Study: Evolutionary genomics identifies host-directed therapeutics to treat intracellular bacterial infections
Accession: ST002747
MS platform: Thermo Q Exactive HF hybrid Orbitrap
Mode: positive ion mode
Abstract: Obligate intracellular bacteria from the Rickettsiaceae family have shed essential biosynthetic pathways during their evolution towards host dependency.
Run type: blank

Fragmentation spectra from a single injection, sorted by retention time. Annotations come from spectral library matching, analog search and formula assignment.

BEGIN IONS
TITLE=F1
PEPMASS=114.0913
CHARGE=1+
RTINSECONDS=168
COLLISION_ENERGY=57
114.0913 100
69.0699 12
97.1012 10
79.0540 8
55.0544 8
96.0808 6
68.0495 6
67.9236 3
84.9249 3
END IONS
Ion C6H12NO+, likely [M+H]+ of C6H11NO; structure open.
Candidates for C6H11NO [M+H]+, with the chance of each: Caprolactam, OC1=NCCCCC1 0.38 | none of these 0.62
Fragment ions: 55.0544 = C4H7+ loss of C2H5NO | 68.0495 = C4H6N+ loss of C2H6O | 69.0699 = C5H9+ loss of CH3NO | 79.0540 = C6H7+ loss of H2O + NH3 | 96.0808 = C6H10N+ loss of H2O | 114.0913 = C6H12NO+ precursor

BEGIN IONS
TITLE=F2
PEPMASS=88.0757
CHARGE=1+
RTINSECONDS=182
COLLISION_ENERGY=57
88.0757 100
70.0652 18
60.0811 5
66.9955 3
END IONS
Composition C4H10NO+; not identified further.
Fragment ions: 60.0811 = C3H10N+ loss of CO | 70.0652 = C4H8N+ loss of H2O | 88.0757 = C4H10NO+ precursor

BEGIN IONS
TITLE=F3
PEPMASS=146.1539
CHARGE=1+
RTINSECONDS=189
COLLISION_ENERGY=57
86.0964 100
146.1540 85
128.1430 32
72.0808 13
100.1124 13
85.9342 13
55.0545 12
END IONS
Ion C8H20NO+, likely [M+H]+ of C8H19NO; structure open.
Fragment ions: 55.0545 = C4H7+ loss of C4H13NO | 72.0808 = C4H10N+ loss of C4H10O | 86.0964 = C5H12N+ loss of C3H8O | 100.1124 = C6H14N+ loss of C2H6O | 128.1430 = C8H18N+ loss of H2O | 146.1540 = C8H20NO+ precursor

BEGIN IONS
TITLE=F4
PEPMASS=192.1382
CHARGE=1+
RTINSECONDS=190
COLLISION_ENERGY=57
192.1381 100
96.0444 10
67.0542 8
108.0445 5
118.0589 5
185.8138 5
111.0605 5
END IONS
Composition C12H18NO+; not identified further.
Candidates for C12H17NO [M+H]+, with the chance of each: 3-tert-butyl-4-cyclopropyloxypyridine, CC(C)(C)c1cnccc1OC1CC1 0.12 | none of these 0.88
Fragment ions: 67.0542 = C5H7+ | 96.0444 = C5H6NO+ loss of C7H12 | 108.0445 = C6H6NO+ loss of C6H12 | 192.1381 = C12H18NO+ precursor

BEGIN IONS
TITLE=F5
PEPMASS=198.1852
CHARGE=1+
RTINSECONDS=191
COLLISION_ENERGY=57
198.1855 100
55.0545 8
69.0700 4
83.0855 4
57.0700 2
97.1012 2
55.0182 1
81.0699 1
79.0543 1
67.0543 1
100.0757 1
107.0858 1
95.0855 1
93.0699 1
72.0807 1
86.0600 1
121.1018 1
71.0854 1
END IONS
Composition C12H24NO+; not identified further.
Candidates, with the chance of each: Azacyclotridecan-2-one, O=C1CCCCCCCCCCCN1 as [M+H]+ 0.46 | 5-aminododecanoic acid, CCCCCCCC(N)CCCC(=O)O as [M+H-H2O]+ 0.03 | none of these 0.51
Fragment ions: 55.0182 = C3H3O+ | 55.0545 = C4H7+ | 57.0700 = C4H9+ | 67.0543 = C5H7+ | 69.0700 = C5H9+ | 71.0854 = C5H11+ | 72.0807 = C4H10N+ | 79.0543 = C6H7+ | 81.0699 = C6H9+ | 83.0855 = C6H11+ | 86.0600 = C4H8NO+ | 93.0699 = C7H9+ | 95.0855 = C7H11+ | 97.1012 = C7H13+ | 100.0757 = C5H10NO+ loss of C7H14 | 107.0858 = C8H11+ loss of C4H13NO | 121.1018 = C9H13+ loss of C3H11NO | 198.1855 = C12H24NO+ precursor

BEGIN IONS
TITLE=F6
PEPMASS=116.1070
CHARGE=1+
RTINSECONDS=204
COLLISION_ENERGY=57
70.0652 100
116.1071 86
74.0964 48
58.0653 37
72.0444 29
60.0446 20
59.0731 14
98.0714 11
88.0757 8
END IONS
Composition C6H14NO+; not identified further.
Candidates for C6H14NO [M]+, with the chance of each: Acetonyltrimethylammonium, CC(=O)C[N+](C)(C)C 0.34 | none of these 0.66
Fragment ions: 58.0653 = C3H8N+ loss of C3H6O | 60.0446 = C2H6NO+ loss of C4H8 | 70.0652 = C4H8N+ loss of C2H6O | 72.0444 = C3H6NO+ loss of C3H8 | 74.0964 = C4H12N+ loss of C2H2O | 88.0757 = C4H10NO+ loss of C2H4 | 116.1071 = C6H14NO+ precursor

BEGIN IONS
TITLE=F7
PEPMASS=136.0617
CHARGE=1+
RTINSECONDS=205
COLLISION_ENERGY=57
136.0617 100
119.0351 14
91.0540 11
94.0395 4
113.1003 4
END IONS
Composition C5H6N5+; not identified further. Class: Imidazopyrimidines.
Fragment ions: 94.0395 = C4H4N3+ loss of CH2N2 | 119.0351 = C5H3N4+ loss of NH3 | 136.0617 = C5H6N5+ precursor

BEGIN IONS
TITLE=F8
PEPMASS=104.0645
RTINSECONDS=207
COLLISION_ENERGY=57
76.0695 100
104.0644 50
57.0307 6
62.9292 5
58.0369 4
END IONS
No confident match or formula.

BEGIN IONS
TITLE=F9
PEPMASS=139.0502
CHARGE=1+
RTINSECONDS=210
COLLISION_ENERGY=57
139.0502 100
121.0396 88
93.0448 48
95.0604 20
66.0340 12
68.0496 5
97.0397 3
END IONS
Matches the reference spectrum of Urocanic acid. Formula C6H6N2O2, ion [M+H]+, structure c1[nH]cnc1C=CC(=O)O. Belongs to Azoles.
Fragment ions: 66.0340 = C4H4N+ loss of C2H3NO2 | 68.0496 = C4H6N+ loss of C2HNO2 | 93.0448 = C5H5N2+ loss of CH2O2 | 95.0604 = C5H7N2+ loss of CO2 | 97.0397 = C4H5N2O+ loss of C2H2O | 121.0396 = C6H5N2O+ loss of H2O | 139.0502 = C6H7N2O2+ precursor

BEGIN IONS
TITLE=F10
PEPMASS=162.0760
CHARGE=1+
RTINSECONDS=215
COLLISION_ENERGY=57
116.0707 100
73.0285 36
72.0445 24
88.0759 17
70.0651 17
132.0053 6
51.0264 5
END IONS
Ion C6H12NO4+, likely [M+H]+ of C6H11NO4; structure open. Class: Carboxylic acids and derivatives.
Fragment ions: 70.0651 = C4H8N+ loss of C2H4O4 | 72.0445 = C3H6NO+ loss of C3H6O3 | 73.0285 = C3H5O2+ loss of C3H7NO2 | 88.0759 = C4H10NO+ loss of C2H2O3 | 116.0707 = C5H10NO2+ loss of CH2O2

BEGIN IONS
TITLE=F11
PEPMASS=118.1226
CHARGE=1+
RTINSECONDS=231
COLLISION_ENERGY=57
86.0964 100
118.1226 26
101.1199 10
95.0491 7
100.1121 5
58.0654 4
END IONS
Composition C6H16NO+; not identified further.
Candidates for C6H15NO [M+H]+, with the chance of each: N,N-diethylethanamine oxide, CC[N+]([O-])(CC)CC 0.11 | none of these 0.89
Fragment ions: 86.0964 = C5H12N+ loss of CH4O | 100.1121 = C6H14N+ loss of H2O | 118.1226 = C6H16NO+ precursor

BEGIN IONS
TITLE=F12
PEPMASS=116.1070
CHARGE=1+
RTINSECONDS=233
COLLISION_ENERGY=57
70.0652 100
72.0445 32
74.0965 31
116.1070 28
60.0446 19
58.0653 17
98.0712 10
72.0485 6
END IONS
Composition C6H14NO+; not identified further.
Fragment ions: 58.0653 = C3H8N+ loss of C3H6O | 60.0446 = C2H6NO+ loss of C4H8 | 70.0652 = C4H8N+ loss of C2H6O | 72.0445 = C3H6NO+ loss of C3H8 | 74.0965 = C4H12N+ loss of C2H2O | 116.1070 = C6H14NO+ precursor

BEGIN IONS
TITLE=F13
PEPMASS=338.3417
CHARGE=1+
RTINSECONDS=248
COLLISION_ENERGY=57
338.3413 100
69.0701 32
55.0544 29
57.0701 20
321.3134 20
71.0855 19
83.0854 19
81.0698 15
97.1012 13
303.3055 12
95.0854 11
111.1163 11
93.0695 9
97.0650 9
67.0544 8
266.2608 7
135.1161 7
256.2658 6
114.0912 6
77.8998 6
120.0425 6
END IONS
Lipid FA 22:1 amide (C22H43NO, [M+H]+); chains and positions are not fixed.
Fragment ions: 55.0544 = C4H7+ | 57.0701 = C4H9+ | 67.0544 = C5H7+ | 69.0701 = C5H9+ | 71.0855 = C5H11+ | 81.0698 = C6H9+ | 83.0854 = C6H11+ | 93.0695 = C7H9+ | 95.0854 = C7H11+ | 97.0650 = C6H9O+ | 97.1012 = C7H13+ | 111.1163 = C8H15+ | 114.0912 = C6H12NO+ | 135.1161 = C10H15+ | 303.3055 = C22H39+ loss of H2O + NH3 | 338.3413 = C22H44NO+ precursor

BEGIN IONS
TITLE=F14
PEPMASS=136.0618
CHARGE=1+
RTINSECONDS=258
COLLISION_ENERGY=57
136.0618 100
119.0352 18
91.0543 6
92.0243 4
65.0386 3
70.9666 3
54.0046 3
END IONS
Composition C5H6N5+; not identified further.
Fragment ions: 92.0243 = C4H2N3+ loss of CH4N2 | 119.0352 = C5H3N4+ loss of NH3 | 136.0618 = C5H6N5+ precursor

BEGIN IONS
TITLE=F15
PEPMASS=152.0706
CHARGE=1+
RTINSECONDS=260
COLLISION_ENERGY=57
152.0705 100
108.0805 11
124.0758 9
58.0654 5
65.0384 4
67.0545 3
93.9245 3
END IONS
Composition C8H10NO2+; not identified further. Class: Pyridines and derivatives.
Fragment ions: 65.0384 = C5H5+ loss of C3H5NO2 | 67.0545 = C5H7+ loss of C3H3NO2 | 108.0805 = C7H10N+ loss of CO2 | 124.0758 = C7H10NO+ loss of CO | 152.0705 = C8H10NO2+ precursor

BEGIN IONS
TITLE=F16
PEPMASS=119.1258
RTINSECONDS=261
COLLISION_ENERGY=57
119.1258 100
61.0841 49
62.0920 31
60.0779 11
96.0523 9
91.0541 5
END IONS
No confident match or formula.

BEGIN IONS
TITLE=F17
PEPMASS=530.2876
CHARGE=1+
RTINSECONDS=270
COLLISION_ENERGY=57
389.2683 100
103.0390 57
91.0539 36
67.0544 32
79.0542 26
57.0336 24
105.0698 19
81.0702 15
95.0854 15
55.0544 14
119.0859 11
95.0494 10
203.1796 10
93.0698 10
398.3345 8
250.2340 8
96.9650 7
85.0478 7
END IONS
Composition C26H45NO8P+; not identified further. Class: Glycerophospholipids.
Fragment ions: 55.0544 = C4H7+ | 57.0336 = C3H5O+ | 67.0544 = C5H7+ | 79.0542 = C6H7+ | 81.0702 = C6H9+ | 91.0539 = C7H7+ | 93.0698 = C7H9+ | 95.0494 = C6H7O+ | 95.0854 = C7H11+ | 103.0390 = C4H7O3+ | 105.0698 = C8H9+ | 119.0859 = C9H11+ | 203.1796 = C15H23+ | 389.2683 = C24H37O4+

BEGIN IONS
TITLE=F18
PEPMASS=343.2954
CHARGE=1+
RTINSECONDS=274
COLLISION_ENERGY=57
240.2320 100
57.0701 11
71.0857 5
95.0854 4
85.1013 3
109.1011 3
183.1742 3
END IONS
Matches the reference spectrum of Lauramidopropyl betaine. Formula C19H38N2O3, ion [M+H]+, structure CCCCCCCCCCCC(=O)NCCC[N+](C)(C)CC(=O)[O-]. The spectrum does not place double bonds or branches. Compound class: Carboxylic acids and derivatives.
Fragment ions: 57.0701 = C4H9+ | 71.0857 = C5H11+ | 85.1013 = C6H13+ | 95.0854 = C7H11+ | 109.1011 = C8H13+ | 183.1742 = C12H23O+ | 240.2320 = C15H30NO+

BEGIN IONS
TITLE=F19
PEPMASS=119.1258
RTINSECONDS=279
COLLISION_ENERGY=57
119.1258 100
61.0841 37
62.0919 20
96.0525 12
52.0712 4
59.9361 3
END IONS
No annotation.

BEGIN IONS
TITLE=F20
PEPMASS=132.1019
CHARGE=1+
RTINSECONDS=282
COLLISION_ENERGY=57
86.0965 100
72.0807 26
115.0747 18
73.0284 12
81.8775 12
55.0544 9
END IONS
Ion C6H14NO2+, likely [M+H]+ of C6H13NO2; structure open. Class: Carboxylic acids and derivatives.
Candidates for C6H13NO2 [M+H]+, with the chance of each: Leucine, CC(C)CC(N)C(=O)O 0.10 | none of these 0.90
Fragment ions: 55.0544 = C4H7+ loss of C2H7NO2 | 72.0807 = C4H10N+ loss of C2H4O2 | 73.0284 = C3H5O2+ loss of C3H9N | 86.0965 = C5H12N+ loss of CH2O2 | 115.0747 = C6H11O2+ loss of NH3

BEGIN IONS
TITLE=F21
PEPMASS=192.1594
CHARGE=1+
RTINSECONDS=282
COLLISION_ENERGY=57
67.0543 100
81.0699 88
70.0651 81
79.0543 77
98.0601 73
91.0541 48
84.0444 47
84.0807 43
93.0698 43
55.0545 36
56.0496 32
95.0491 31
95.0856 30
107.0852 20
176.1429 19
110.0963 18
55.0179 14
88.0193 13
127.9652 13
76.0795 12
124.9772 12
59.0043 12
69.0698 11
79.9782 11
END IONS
Composition C9H22NO3+; not identified further.
Fragment ions: 55.0179 = C3H3O+ | 55.0545 = C4H7+ | 56.0496 = C3H6N+ | 67.0543 = C5H7+ | 69.0698 = C5H9+ | 70.0651 = C4H8N+ | 79.0543 = C6H7+ | 81.0699 = C6H9+ | 84.0444 = C4H6NO+ | 84.0807 = C5H10N+ | 91.0541 = C7H7+ | 93.0698 = C7H9+ loss of C2H13NO3 | 95.0491 = C6H7O+ loss of C3H15NO2 | 95.0856 = C7H11+ loss of C2H11NO3 | 98.0601 = C5H8NO+ loss of C4H14O2 | 107.0852 = C8H11+ loss of CH11NO3 | 110.0963 = C7H12N+ loss of C2H10O3

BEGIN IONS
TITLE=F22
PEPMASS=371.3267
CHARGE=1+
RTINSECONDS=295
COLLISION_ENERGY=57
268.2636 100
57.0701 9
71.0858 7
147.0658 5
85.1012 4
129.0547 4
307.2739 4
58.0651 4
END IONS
Composition C21H43N2O3+; not identified further. Class: Carboxylic acids and derivatives.
Fragment ions: 57.0701 = C4H9+ | 71.0858 = C5H11+ | 85.1012 = C6H13+ | 268.2636 = C17H34NO+
